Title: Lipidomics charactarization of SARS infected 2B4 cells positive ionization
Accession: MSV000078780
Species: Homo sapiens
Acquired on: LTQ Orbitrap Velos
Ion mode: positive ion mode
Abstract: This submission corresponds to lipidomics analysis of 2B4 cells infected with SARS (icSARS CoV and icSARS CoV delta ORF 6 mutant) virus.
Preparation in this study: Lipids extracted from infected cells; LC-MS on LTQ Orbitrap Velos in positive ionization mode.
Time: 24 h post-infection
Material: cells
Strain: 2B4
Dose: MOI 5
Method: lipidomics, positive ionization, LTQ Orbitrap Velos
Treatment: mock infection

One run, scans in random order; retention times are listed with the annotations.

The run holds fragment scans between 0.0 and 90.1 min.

{"spectrum": "F1", "pepmass": 354.3334, "chargeState": "1+", "ms2": [[97.101, 100, "C7H13+"], [95.085, 68, "C7H11+"], [111.116, 58, "C8H15+"], [109.101, 49, "C8H13+"], [319.298, 40, "C22H39O+ (H2O + NH3 lost)"], [123.116, 38, "C9H15+"], [121.100, 29, "C9H13+"], [301.287, 28, "C22H37+ (2 H2O + NH3 lost)"], [135.116, 28, "C10H15+"], [147.116, 25, "C11H15+"], [161.131, 25, "C12H17+"], [133.100, 23, "C10H13+"], [149.132, 23, "C11H17+"], [137.132, 22, "C10H17+"]]}
Call: Composition C22H44NO2+; not identified further. RT 21.1 min.

{"spectrum": "F2", "pepmass": 836.5359, "chargeState": "1+", "ms2": [[651.529, 100], [184.072, 70], [207.996, 40], [341.302, 31, "C21H41O3+"], [95.085, 26, "C7H11+"], [131.085, 20, "C10H11+"], [109.100, 18, "C8H13+"], [749.492, 17], [91.054, 16, "C7H7+"], [119.084, 14, "C9H11+"], [748.478, 14, "C46H69O6P+•"], [93.069, 12, "C7H9+"], [117.069, 10, "C9H9+"], [105.069, 10, "C8H9+"]]}
Call: Lipid: PS 40:6 (C46H78NO10P, [M+H]+). RT 21.0 min.

{"spectrum": "F3", "pepmass": 464.3093, "chargeState": "1+", "ms2": [[292.298, 100, "C20H38N+"], [310.308, 55, "C20H40NO+"], [446.299, 21, "C23H45NO5P+ (H2O lost)"], [464.309, 15, "C23H47NO6P+ (precursor)"], [390.273, 13, "C20H41NO4P+ (C3H6O2 lost)"]]}
Call: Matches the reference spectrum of LPE O-18:2: C23H46NO6P, ion [M+H]+. (ether lysophosphatidylethanolamine). RT 20.3 min.

{"spectrum": "F4", "pepmass": 558.4312, "chargeState": "1+", "ms2": [[133.085, 100], [121.064, 89, "C8H9O+"], [165.090, 80, "C10H13O2+"], [291.230, 69, "C19H31O2+"], [247.204, 68, "C17H27O+"], [209.116, 21, "C12H17O3+"], [147.079, 21, "C10H11O+"], [177.111, 15], [359.204, 10, "C18H31O7+"], [149.095, 5, "C10H13O+"], [163.110, 4, "C11H15O+"], [93.069, 4, "C7H9+"], [271.152, 4, "C14H23O5+"], [315.177, 4]]}
Call: C31H60NO7+; most likely C31H56O7 as [M+NH4]+. No structure assigned. RT 20.2 min.

{"spectrum": "F5", "pepmass": 300.2870, "chargeState": "1+", "ms2": [[272.255, 100, "C16H34NO2+ (C2H4 lost)"], [282.242, 67], [244.215, 6]]}
Call: Composition C18H38NO2+; not identified further. RT 20.5 min.
Structure candidates for C18H37NO2 [M+H]+, most likely first: 0.11 CCCCCCCCCCCCNC(C(=O)O)C(C)CC | 0.89 not listed

{"spectrum": "F6", "pepmass": 540.4210, "chargeState": "1+", "ms2": [[540.421, 100, "C31H58NO6+ (precursor)"], [195.136, 43, "C12H19O2+"], [281.172, 20, "C16H25O4+"], [358.219, 7, "C18H32NO6+"], [492.401, 3, "C30H54NO4+ (CH4O2 lost)"], [151.147, 2, "C11H19+"], [149.131, 2, "C11H17+"], [109.100, 2, "C8H13+"], [104.070, 2, "C4H10NO2+"], [167.105, 2, "C10H15O2+"], [139.074, 2], [167.142, 1]]}
Call: Best ion formula, uncertain: C31H58NO6+. RT 20.5 min.

{"spectrum": "F7", "pepmass": 360.3437, "chargeState": "1+", "ms2": [[360.344, 100, "C21H46NO3+ (precursor)"], [304.282, 55, "C17H38NO3+ (C4H8 lost)"], [298.308, 16, "C19H40NO+ (C2H6O2 lost)"], [256.261, 5, "C16H34NO+"], [122.080, 4, "C4H12NO3+"]]}
Call: Composition C21H46NO3+; not identified further. RT 20.0 min.
Structure candidates for C21H45NO3 [M+H]+, most likely first: 0.12 CCCCCCCCCCCCCCCCC[N+]([O-])(CCO)CCO (in silico) | 0.88 not listed

{"spectrum": "F8", "pepmass": 546.3483, "chargeState": "1+", "ms2": [[487.276, 100, "C23H45NaO7P+ (C3H9N lost)"], [104.106, 47, "C5H14NO+"], [146.981, 10, "C2H5NaO4P+"], [341.303, 7, "C21H41O3+"], [546.350, 5, "C26H54NNaO7P+ (precursor)"]]}
Call: [M+Na]+ of LPC 18:0, C26H54NO7P; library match, given at the level the spectrum supports. The spectrum gives chain length, not branching or attachment site. Class: lysophosphatidylcholine. RT 21.4 min.
